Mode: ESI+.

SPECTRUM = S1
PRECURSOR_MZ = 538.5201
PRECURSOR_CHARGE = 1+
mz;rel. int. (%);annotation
81.0691;2;
82.0651;3;
95.0842;3;
200.9521;3;
252.2692;10;C17H34N+
264.2689;100;C18H34N+
265.2721;20;
282.2802;13;C18H36NO+
336.9295;2;
502.4999;3;
520.5093;31;C34H66NO2+ (H2O lost)
521.5132;12;
$$$$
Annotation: Cer 18:1;O2/16:0, C34H67NO3, [M+H]+; ceramide by its class-specific fragments. tR 1280 s.

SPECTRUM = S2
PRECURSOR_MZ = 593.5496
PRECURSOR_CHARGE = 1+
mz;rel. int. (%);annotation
81.0695;9;C6H9+
83.0851;12;C6H11+
85.0997;7;
95.0850;14;C7H11+
97.1008;17;C7H13+
109.1007;12;C8H13+
111.1164;9;C8H15+
121.1011;10;C9H13+
123.1172;6;C9H15+
135.1163;13;C10H15+
139.1126;10;C9H15O+
149.1322;12;C11H17+
153.1280;9;C10H17O+
163.1476;11;C12H19+
167.1434;7;C11H19O+
191.1796;6;C14H23+
213.1850;7;C13H25O2+
261.2584;24;C19H33+
279.2691;68;C19H35O+
280.2733;12;
297.2788;100;C19H37O2+
298.2822;16;
$$$$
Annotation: Ion formula C38H73O4+; adduct and structure open. (p = 0.98). tR 1015 s.

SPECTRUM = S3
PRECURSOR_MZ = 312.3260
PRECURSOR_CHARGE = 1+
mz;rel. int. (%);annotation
71.0484;1;
88.0750;43;C4H10NO+
89.0784;2;
312.3267;100;C20H42NO+ (precursor)
$$$$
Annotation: Ion formula C20H42NO+; adduct and structure open. (p = 0.99). tR 1015 s.

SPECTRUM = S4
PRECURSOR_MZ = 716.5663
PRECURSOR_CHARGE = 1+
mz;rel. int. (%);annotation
109.1005;3;
252.2689;27;C17H34N+
253.2733;4;
264.2690;100;C18H34N+
265.2718;17;
282.2799;12;C18H36NO+
518.4926;4;
536.5028;13;C34H66NO3+
537.5096;4;
698.5540;33;C40H76NO8+ (H2O lost)
699.5587;14;
714.9812;5;
$$$$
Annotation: C40H78NO9+; most likely C40H77NO9 as [M+H]+. No structure assigned. Class: Sphingolipids. (p = 0.97). tR 1124 s.

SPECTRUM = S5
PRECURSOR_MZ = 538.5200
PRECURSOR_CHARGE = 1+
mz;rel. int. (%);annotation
82.0643;3;
252.2689;10;C17H34N+
264.2687;100;C18H34N+
265.2722;18;
282.2801;11;C18H36NO+
283.2836;2;
502.4970;3;
520.5073;35;C34H66NO2+ (H2O lost)
521.5108;13;
$$$$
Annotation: [M+H]+ of Cer 18:1;O2/16:0, C34H67NO3 (rule-based lipid annotation). tR 1264 s.

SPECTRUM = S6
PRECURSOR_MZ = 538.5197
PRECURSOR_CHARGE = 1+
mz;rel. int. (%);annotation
82.0645;3;
252.2690;10;C17H34N+
253.2722;2;
264.2687;100;C18H34N+
265.2719;16;
282.2792;11;C18H36NO+
283.2834;2;
502.4994;3;
520.5074;34;C34H66NO2+ (H2O lost)
521.5117;12;
$$$$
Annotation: Cer 18:1;O2/16:0, C34H67NO3, [M+H]+; ceramide by its class-specific fragments. tR 1265 s.

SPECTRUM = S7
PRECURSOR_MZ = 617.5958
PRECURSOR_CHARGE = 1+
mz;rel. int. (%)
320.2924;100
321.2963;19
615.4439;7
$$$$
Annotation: Ion formula C38H78N2NaO2+; adduct and structure open. (p = 0.94). tR 1044 s.

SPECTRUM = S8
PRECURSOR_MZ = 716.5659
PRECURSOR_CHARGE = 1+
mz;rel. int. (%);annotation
252.2690;24;C17H34N+
253.2746;6;
264.2692;100;C18H34N+
265.2719;18;
282.2796;13;C18H36NO+
536.5040;15;C34H66NO3+
537.5045;5;
698.5566;31;C40H76NO8+ (H2O lost)
699.5592;11;
$$$$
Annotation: C40H78NO9+; most likely C40H77NO9 as [M+H]+. No structure assigned. Class: Sphingolipids. (p = 0.96). tR 1121 s.

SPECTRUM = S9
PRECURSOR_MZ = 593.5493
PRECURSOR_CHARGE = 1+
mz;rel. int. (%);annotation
81.0691;11;C6H9+
83.0851;15;C6H11+
85.1009;10;C6H13+
95.0849;15;C7H11+
97.1011;13;C7H13+
107.0851;9;C8H11+
109.1015;14;C8H13+
111.1168;9;C8H15+
121.1007;10;C9H13+
125.0962;9;C8H13O+
135.1167;13;C10H15+
139.1120;8;C9H15O+
149.1321;9;C11H17+
153.1262;11;C10H17O+
163.1474;10;C12H19+
177.1637;8;C13H21+
213.1850;9;C13H25O2+
261.2576;15;C19H33+
279.2683;67;C19H35O+
280.2709;11;
297.2798;100;C19H37O2+
298.2825;21;
$$$$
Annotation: Ion formula C38H73O4+; adduct and structure open. (p = 0.98). tR 1013 s.

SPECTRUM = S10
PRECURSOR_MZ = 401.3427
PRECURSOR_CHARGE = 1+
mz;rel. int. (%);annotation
81.0689;10;C6H9+
83.0847;5;C6H11+
93.0687;5;C7H9+
95.0849;13;C7H11+
109.0998;9;
175.1123;13;C12H15O+
401.3405;100;C27H45O2+ (precursor)
$$$$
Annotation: [M+H]+ of 7-Oxocholesterol (C27H44O2); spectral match. CC(C)CCCC(C)C1CCC2C3C(=O)C=C4CC(O)CCC4(C)C3CCC12C. (Lipids and lipid-like molecules / Steroids and steroid derivatives). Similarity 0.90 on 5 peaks. tR 1011 s.

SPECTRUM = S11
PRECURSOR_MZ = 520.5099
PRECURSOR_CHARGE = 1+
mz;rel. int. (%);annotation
82.0641;3;
252.2692;9;C17H34N+
264.2685;100;C18H34N+
265.2724;18;
282.2791;14;C18H36NO+
520.5077;36;C34H66NO2+ (precursor)
$$$$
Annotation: Ion formula C34H66NO2+; adduct and structure open. Class: Sphingolipids. (p = 1.00). tR 1264 s.

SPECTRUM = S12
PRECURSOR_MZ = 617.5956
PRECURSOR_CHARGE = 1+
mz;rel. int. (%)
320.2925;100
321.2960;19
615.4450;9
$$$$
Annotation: Ion formula C38H78N2NaO2+; adduct and structure open. (p = 0.94). tR 1046 s.

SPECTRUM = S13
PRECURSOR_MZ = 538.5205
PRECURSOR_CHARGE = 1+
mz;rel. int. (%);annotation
82.0646;3;
252.2699;9;C17H34N+
264.2693;100;C18H34N+
265.2723;19;
282.2801;12;C18H36NO+
283.2821;2;
502.4980;4;
520.5087;33;C34H66NO2+ (H2O lost)
521.5117;12;
$$$$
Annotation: Head-group and chain ions give ceramide: Cer 18:1;O2/16:0, C34H67NO3, [M+H]+. tR 1279 s.

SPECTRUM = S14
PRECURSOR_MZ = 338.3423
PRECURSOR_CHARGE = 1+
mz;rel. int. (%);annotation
69.0690;10;C5H9+
79.0533;4;C6H7+
81.0694;8;C6H9+
83.0851;17;C6H11+
86.0597;5;C4H8NO+
93.0694;8;C7H9+
95.0853;10;C7H11+
97.0650;8;C6H9O+
97.1008;16;C7H13+
100.0751;7;C5H10NO+
107.0853;6;C8H11+
109.1011;6;C8H13+
111.0806;7;C7H11O+
111.1167;6;C8H15+
114.0914;5;C6H12NO+
121.1013;6;C9H13+
135.1168;5;C10H15+
149.1327;4;C11H17+
303.3041;8;C22H39+ (H2O + NH3 lost)
321.3159;19;C22H41O+ (NH3 lost)
322.3184;5;
338.3418;100;C22H44NO+ (precursor)
$$$$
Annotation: Ion formula C22H44NO+; adduct and structure open. Class: Fatty Acyls. (p = 1.00). tR 1062 s.

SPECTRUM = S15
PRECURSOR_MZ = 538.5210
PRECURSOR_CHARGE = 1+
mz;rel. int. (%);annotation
82.0649;3;
252.2691;10;C17H34N+
264.2694;100;C18H34N+
265.2725;20;
282.2801;13;C18H36NO+
502.4998;4;
520.5089;36;C34H66NO2+ (H2O lost)
521.5123;13;
$$$$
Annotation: Lipid: Cer 18:1;O2/16:0 (C34H67NO3, [M+H]+). tR 1262 s.

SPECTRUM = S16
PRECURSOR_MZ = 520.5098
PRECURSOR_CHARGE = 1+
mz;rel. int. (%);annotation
82.0642;4;C5H8N+
252.2687;9;C17H34N+
264.2693;100;C18H34N+
265.2724;18;
282.2808;9;
520.5087;34;C34H66NO2+ (precursor)
$$$$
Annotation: Ion formula C34H66NO2+; adduct and structure open. Class: Sphingolipids. (p = 1.00). tR 1278 s.

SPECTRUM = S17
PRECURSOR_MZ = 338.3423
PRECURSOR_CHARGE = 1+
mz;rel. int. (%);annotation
69.0693;9;C5H9+
71.0858;5;C5H11+
72.0802;4;
81.0691;9;C6H9+
83.0851;23;C6H11+
86.0596;5;C4H8NO+
93.0696;5;C7H9+
95.0856;9;C7H11+
97.0649;6;C6H9O+
97.1011;20;C7H13+
100.0749;10;C5H10NO+
107.0861;6;C8H11+
109.1020;5;C8H13+
111.0807;7;C7H11O+
111.1172;7;C8H15+
114.0914;7;C6H12NO+
121.1015;6;C9H13+
135.1170;6;C10H15+
149.1320;4;C11H17+
303.3063;8;C22H39+ (H2O + NH3 lost)
321.3161;19;C22H41O+ (NH3 lost)
338.3417;100;C22H44NO+ (precursor)
$$$$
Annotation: Tentative: FA 22:1 amide (C22H43NO, [M+H]+). Belongs to fatty acid amide. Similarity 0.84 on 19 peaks. tR 1076 s.

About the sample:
Sample origin: Burkholderia cenocepacia
Instrument: impact II
This injection: medium: synthetic CF sputum medium (SCFM2); method: positive mode, impact II; strain: J2315; genotype: wild type
Title: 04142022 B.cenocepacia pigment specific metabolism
